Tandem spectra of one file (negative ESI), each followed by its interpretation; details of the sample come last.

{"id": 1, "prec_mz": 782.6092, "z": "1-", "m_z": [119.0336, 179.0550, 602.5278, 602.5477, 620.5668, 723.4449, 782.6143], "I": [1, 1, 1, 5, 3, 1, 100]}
Ion formula C45H84NO9-; adduct and structure open. Class: Sphingolipids. Elutes at 0.7 min. Collision energy 30.
Fragment ions: 119.0336 = C4H7O4-; 179.0550 = C6H11O6-; 602.5278 = C42H68NO- (C3H16O8 lost); 602.5477 = C39H72NO3- (C6H12O6 lost); 620.5668 = C39H74NO4- (C6H10O5 lost); 782.6143 = C45H84NO9- precursor

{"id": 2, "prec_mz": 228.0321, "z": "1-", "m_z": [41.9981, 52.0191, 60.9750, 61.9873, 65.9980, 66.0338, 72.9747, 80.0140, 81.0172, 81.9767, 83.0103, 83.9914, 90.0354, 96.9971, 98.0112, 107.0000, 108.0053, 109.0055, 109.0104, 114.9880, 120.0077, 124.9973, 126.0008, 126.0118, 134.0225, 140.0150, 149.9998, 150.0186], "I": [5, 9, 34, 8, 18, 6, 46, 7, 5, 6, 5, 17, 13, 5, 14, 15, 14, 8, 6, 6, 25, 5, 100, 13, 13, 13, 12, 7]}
C9H10NO4S-; most likely C9H11NO4S as [M-H]-. No structure assigned. Elutes at 0.7 min. Collision energy 30.
Fragment ions: 41.9981 = CNO- (C8H10O3S lost); 52.0191 = C3H2N- (C6H8O4S lost); 60.9750 = CHOS- (C8H9NO3 lost); 65.9980 = C3NO- (C6H10O3S lost); 66.0338 = C4H4N- (C5H6O4S lost); 72.9747 = C2HOS- (C7H9NO3 lost); 80.0140 = C4H2NO- (C5H8O3S lost); 81.9767 = C3NS- (C6H10O4 lost); 83.9914 = C3H2NS- (C6H8O4 lost); 90.0354 = C6H4N- (C3H6O4S lost); 96.9971 = CH5O3S- (C8H5NO lost); 126.0008 = C5H4NOS- (C4H6O3 lost); 150.0186 = C7H4NO3- (C2H6OS lost)

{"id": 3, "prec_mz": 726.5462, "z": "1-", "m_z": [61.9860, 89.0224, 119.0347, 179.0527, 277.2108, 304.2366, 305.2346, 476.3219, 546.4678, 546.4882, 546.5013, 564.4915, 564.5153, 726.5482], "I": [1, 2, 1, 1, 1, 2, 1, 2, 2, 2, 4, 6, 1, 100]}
Ion formula C41H76NO9-; adduct and structure open. Elutes at 0.7 min. Collision energy 30.
Fragment ions: 119.0347 = C4H7O4-; 305.2346 = C16H33O5-; 476.3219 = C24H46NO8-; 546.4882 = C35H64NO3- (C6H12O6 lost); 546.5013 = C39H64N- (C2H12O9 lost); 564.5153 = C39H66NO- (C2H10O8 lost); 726.5482 = C41H76NO9- precursor

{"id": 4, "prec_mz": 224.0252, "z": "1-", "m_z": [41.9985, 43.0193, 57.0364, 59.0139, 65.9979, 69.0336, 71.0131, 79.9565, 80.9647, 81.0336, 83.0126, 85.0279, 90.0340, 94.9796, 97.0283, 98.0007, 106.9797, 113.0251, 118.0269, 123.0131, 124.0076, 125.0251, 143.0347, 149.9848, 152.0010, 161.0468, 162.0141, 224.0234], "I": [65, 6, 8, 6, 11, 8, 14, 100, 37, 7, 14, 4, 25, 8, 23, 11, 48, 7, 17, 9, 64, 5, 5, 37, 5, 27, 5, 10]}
Ion formula C6H10NO6S-; adduct and structure open. Elutes at 0.7 min. Collision energy 30.
Fragment ions: 41.9985 = CNO- (C5H10O5S lost); 43.0193 = C2H3O- (C4H7NO5S lost); 57.0364 = C3H5O- (C3H5NO5S lost); 59.0139 = C2H3O2- (C4H7NO4S lost); 65.9979 = C3NO- (C3H10O5S lost); 69.0336 = C4H5O- (C2H5NO5S lost); 71.0131 = C3H3O2- (C3H7NO4S lost); 80.9647 = HO3S- (C6H9NO3 lost); 81.0336 = C5H5O- (CH5NO5S lost); 83.0126 = C4H3O2- (C2H7NO4S lost); 90.0340 = C6H4N- (H6O6S lost); 94.9796 = CH3O3S- (C5H7NO3 lost); 97.0283 = C5H5O2- (CH5NO4S lost); 106.9797 = C2H3O3S- (C4H7NO3 lost); 113.0251 = C5H5O3- (CH5NO3S lost); 123.0131 = C3H7O3S- (C3H3NO3 lost); 124.0076 = C2H6NO3S- (C4H4O3 lost); 125.0251 = C6H5O3- (H5NO3S lost); 143.0347 = C6H7O4- (H3NO2S lost); 149.9848 = C3H4NO4S- (C3H6O2 lost); 152.0010 = C3H6NO4S- (C3H4O2 lost); 161.0468 = C6H9O5- (HNOS lost); 224.0234 = C6H10NO6S- precursor

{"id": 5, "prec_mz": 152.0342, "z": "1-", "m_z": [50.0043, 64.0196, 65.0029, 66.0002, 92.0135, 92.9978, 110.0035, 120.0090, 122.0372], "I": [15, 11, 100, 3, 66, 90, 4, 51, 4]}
Ion formula C7H6NO3-; adduct and structure open. Elutes at 0.7 min. Collision energy 30.
Fragment ions: 50.0043 = C3N- (C4H6O3 lost); 64.0196 = C4H2N- (C3H4O3 lost); 65.0029 = C4HO- (C3H5NO2 lost)

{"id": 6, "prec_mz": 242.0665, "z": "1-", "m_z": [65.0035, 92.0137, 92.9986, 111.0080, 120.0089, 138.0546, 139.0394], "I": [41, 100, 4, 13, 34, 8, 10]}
Best ion formula, uncertain: C10H12NO6-. Elutes at 0.7 min. Collision energy 30.
Fragment ions: 65.0035 = C4HO- (C6H11NO5 lost); 111.0080 = C5H3O3- (C5H9NO3 lost); 138.0546 = C7H8NO2- (C3H4O4 lost); 139.0394 = C7H7O3- (C3H5NO3 lost)

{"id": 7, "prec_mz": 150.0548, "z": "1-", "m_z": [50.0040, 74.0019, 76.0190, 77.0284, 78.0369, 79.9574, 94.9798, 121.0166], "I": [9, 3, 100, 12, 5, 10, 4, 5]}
Ion formula C8H8NO2-; adduct and structure open. Elutes at 0.8 min. Collision energy 30.
Fragment ions: 50.0040 = C3N- (C5H8O2 lost)

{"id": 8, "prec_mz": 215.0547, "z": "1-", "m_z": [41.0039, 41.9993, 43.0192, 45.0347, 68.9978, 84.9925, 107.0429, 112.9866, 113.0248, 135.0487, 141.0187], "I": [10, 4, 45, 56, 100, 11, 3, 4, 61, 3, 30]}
The ion is best explained as C9H11O6-. Elutes at 0.8 min. Collision energy 30.
Fragment ions: 41.0039 = C2HO- (C7H10O5 lost); 43.0192 = C2H3O- (C7H8O5 lost); 45.0347 = C2H5O- (C7H6O5 lost); 68.9978 = C3HO2- (C6H10O4 lost); 84.9925 = C3HO3- (C6H10O3 lost); 112.9866 = C4HO4- (C5H10O2 lost); 113.0248 = C5H5O3- (C4H6O3 lost); 141.0187 = C6H5O4- (C3H6O2 lost)

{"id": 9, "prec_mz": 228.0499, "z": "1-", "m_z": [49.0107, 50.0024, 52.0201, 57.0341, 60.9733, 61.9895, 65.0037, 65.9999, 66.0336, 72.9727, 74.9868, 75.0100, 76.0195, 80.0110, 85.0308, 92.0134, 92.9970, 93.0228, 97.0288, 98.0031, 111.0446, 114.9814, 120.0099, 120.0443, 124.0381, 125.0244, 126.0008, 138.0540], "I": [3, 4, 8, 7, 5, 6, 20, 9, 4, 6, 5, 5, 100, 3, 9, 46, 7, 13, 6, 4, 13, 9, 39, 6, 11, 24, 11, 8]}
Best ion formula, uncertain: C9H10NO6-. Another ion of the same compound would help confirm this. Elutes at 0.8 min. Collision energy 30.
Fragment ions: 52.0201 = C3H2N- (C6H8O6 lost); 57.0341 = C3H5O- (C6H5NO5 lost); 65.0037 = C4HO- (C5H9NO5 lost); 65.9999 = C3NO- (C6H10O5 lost); 75.0100 = C2H3O3- (C7H7NO3 lost); 85.0308 = C4H5O2- (C5H5NO4 lost); 97.0288 = C5H5O2- (C4H5NO4 lost); 111.0446 = C6H7O2- (C3H3NO4 lost); 120.0443 = C7H6NO- (C2H4O5 lost); 125.0244 = C6H5O3- (C3H5NO3 lost)

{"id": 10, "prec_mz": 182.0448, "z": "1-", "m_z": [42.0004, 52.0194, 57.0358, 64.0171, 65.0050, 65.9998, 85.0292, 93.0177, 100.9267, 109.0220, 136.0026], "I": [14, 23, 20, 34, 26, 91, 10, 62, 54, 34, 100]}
Best ion formula, uncertain: C8H8NO4-. Elutes at 0.8 min. Collision energy 30.
Fragment ions: 52.0194 = C3H2N- (C5H6O4 lost); 57.0358 = C3H5O- (C5H3NO3 lost); 65.0050 = C4HO- (C4H7NO3 lost); 65.9998 = C3NO- (C5H8O3 lost); 85.0292 = C4H5O2- (C4H3NO2 lost); 93.0177 = C2H5O4- (C6H3N lost)

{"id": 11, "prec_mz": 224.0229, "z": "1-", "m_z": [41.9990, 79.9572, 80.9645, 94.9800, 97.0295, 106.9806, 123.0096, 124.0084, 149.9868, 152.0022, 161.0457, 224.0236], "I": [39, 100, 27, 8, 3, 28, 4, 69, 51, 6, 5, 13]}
Ion formula C6H10NO6S-; adduct and structure open. Class: Carboxylic acids and derivatives. Elutes at 0.8 min. Collision energy 30.
Fragment ions: 41.9990 = CNO- (C5H10O5S lost); 80.9645 = HO3S- (C6H9NO3 lost); 94.9800 = CH3O3S- (C5H7NO3 lost); 106.9806 = C2H3O3S- (C4H7NO3 lost); 124.0084 = C2H6NO3S- (C4H4O3 lost); 149.9868 = C3H4NO4S- (C3H6O2 lost); 152.0022 = C3H6NO4S- (C3H4O2 lost); 161.0457 = C6H9O5- (HNOS lost); 224.0236 = C6H10NO6S- precursor

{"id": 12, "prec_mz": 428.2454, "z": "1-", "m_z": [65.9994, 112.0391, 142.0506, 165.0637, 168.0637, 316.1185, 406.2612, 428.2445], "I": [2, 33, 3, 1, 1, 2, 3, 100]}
Ion formula C20H39NNaO5S-; adduct and structure open. Another ion of the same compound would help confirm this. Elutes at 0.8 min. Collision energy 30.
Fragment ions: 65.9994 = C3NO-; 142.0506 = C6H8NO3-; 316.1185 = C12H23NNaO5S- (C8H16 lost); 428.2445 = C20H39NNaO5S- precursor

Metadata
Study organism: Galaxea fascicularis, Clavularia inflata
Instrument: ABI Sciex 6600 TripleTOF
Material: whole coral holobiont
Time: 72 h
Method: HILIC, negative mode
Treatment: control (27 °C)
Run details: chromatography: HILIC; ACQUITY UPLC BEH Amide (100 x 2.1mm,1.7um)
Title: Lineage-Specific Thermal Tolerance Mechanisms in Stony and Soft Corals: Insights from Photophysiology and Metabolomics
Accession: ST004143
